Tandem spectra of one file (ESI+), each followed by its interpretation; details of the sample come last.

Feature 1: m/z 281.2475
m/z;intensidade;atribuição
57.071;51;C4H9+
69.071;33;C5H9+
71.050;33;C4H7O+
71.086;44;C5H11+
81.070;78;C6H9+
83.086;41;C6H11+
95.086;97;C7H11+
99.045;100;C5H7O2+
109.102;46;C8H13+
281.247;43;C18H33O2+ (precursor)
Annotation?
The ion is C18H33O2+. Confidence 1.00. RT = 4.6 min

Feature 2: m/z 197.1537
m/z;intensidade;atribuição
62.983;41;
69.071;40;C5H9+
81.071;43;C6H9+
85.029;100;C4H5O2+
95.086;51;C7H11+
106.992;62;
125.003;73;
141.091;51;C8H13O2+
158.003;81;
197.153;69;C12H21O2+ (precursor)
Which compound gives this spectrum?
The ion is C12H21O2+. Confidence 1.00. RT = 4.6 min

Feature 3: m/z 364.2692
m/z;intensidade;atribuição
55.055;52;C4H7+
57.071;56;C4H9+
67.055;68;C5H7+
69.071;59;C5H9+
71.050;49;C4H7O+
81.071;100;C6H9+
93.070;43;C7H9+
95.016;45;
95.086;67;C7H11+
99.045;41;C5H7O2+
What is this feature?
Likely formula C18H34O6 ([M+NH4]+, ion C18H38NO6+). Confidence 0.97. RT = 4.6 min

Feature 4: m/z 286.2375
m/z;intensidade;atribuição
57.071;7;C4H9+
70.066;7;
81.070;8;C6H9+
88.076;52;
95.086;9;C7H11+
106.087;100;
109.102;5;C8H13+
227.201;22;C14H27O2+
251.201;27;C16H27O2+
252.204;6;
Best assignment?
The ion is C16H32NO3+. Confidence 1.00. RT = 4.8 min

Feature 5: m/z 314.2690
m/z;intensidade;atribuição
57.071;21;C4H9+
81.071;39;C6H9+
95.050;82;C6H7O+
95.086;39;C7H11+
109.102;26;C8H13+
121.101;18;C9H13+
221.190;25;C15H25O+
261.221;18;
279.232;100;C18H31O2+
280.235;22;
What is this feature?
Likely formula C18H32O3 ([M+NH4]+, ion C18H36NO3+). Confidence 0.93. RT = 4.8 min

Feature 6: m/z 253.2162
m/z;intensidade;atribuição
57.071;26;C4H9+
67.055;47;C5H7+
71.050;23;C4H7O+
81.070;85;C6H9+
85.065;23;C5H9O+
95.086;100;C7H11+
109.102;44;C8H13+
121.101;30;C9H13+
135.117;30;C10H15+
253.216;50;C16H29O2+ (precursor)
What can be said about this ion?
The ion is C16H29O2+. Confidence 1.00. RT = 4.6 min

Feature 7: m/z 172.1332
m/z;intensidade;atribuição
67.055;48;C5H7+
81.071;4;C6H9+
83.086;5;C6H11+
95.086;7;C7H11+
109.102;100;C8H13+
110.105;9;
119.086;7;C9H11+
137.096;7;C9H13O+
148.977;5;
155.107;22;C9H15O2+
Best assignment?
Likely formula C9H14O2 ([M+NH4]+, ion C9H18NO2+). Confidence 0.95. RT = 4.8 min

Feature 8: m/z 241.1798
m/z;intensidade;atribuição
57.071;13;C4H9+
81.034;100;C5H5O+
81.071;19;C6H9+
95.086;16;C7H11+
109.102;16;C8H13+
131.974;14;
159.969;20;
160.964;24;
179.143;24;C12H19O+
223.169;29;C14H23O2+
What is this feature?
The ion is C14H25O3+. Confidence 0.97. RT = 4.8 min.
Candidates for C14H24O3 [M+H]+, with the chance of each: 3-decyloxolane-2,5-dione, CCCCCCCCCCC1CC(=O)OC1=O, p=0.07 | CCC1(CC)OC(=O)C2CCC1(C)OC2(C)C, p=0.04 | none of these, p=0.89

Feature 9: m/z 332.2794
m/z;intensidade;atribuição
57.071;39;C4H9+
67.055;41;C5H7+
81.070;79;C6H9+
93.070;37;C7H9+
95.050;38;C6H7O+
95.086;100;C7H11+
107.086;35;C8H11+
109.102;57;C8H13+
121.101;39;C9H13+
135.117;49;C10H15+
Identity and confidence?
Likely formula C18H34O4 ([M+NH4]+, ion C18H38NO4+). Confidence 0.96. RT = 4.8 min

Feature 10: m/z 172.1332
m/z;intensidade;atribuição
67.055;51;C5H7+
71.050;4;
81.070;5;C6H9+
83.086;4;C6H11+
95.086;7;C7H11+
109.102;100;C8H13+
110.105;10;
119.086;8;C9H11+
137.096;7;C9H13O+
155.107;21;C9H15O2+
Which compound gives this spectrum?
Likely formula C9H14O2 ([M+NH4]+, ion C9H18NO2+). Confidence 0.95. RT = 4.7 min

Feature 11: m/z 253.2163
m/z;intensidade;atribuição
57.071;77;C4H9+
67.055;53;C5H7+
69.071;35;C5H9+
81.071;100;C6H9+
93.070;31;C7H9+
95.086;58;C7H11+
97.065;31;C6H9O+
109.102;39;C8H13+
121.101;32;C9H13+
253.216;40;C16H29O2+ (precursor)
Best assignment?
The ion is C16H29O2+. Confidence 1.00. RT = 4.8 min

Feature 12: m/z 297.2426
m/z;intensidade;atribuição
57.071;39;C4H9+
67.055;27;C5H7+
81.071;62;C6H9+
83.086;27;C6H11+
95.050;100;C6H7O+
95.086;67;C7H11+
109.102;37;C8H13+
121.101;27;C9H13+
221.190;31;C15H25O+
279.232;88;C18H31O2+
Identity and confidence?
The ion is C18H33O3+. Confidence 1.00. RT = 4.6 min

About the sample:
Mass spectrometer: Q Exactive
Study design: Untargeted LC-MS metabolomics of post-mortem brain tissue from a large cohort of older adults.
Run type: blank
Data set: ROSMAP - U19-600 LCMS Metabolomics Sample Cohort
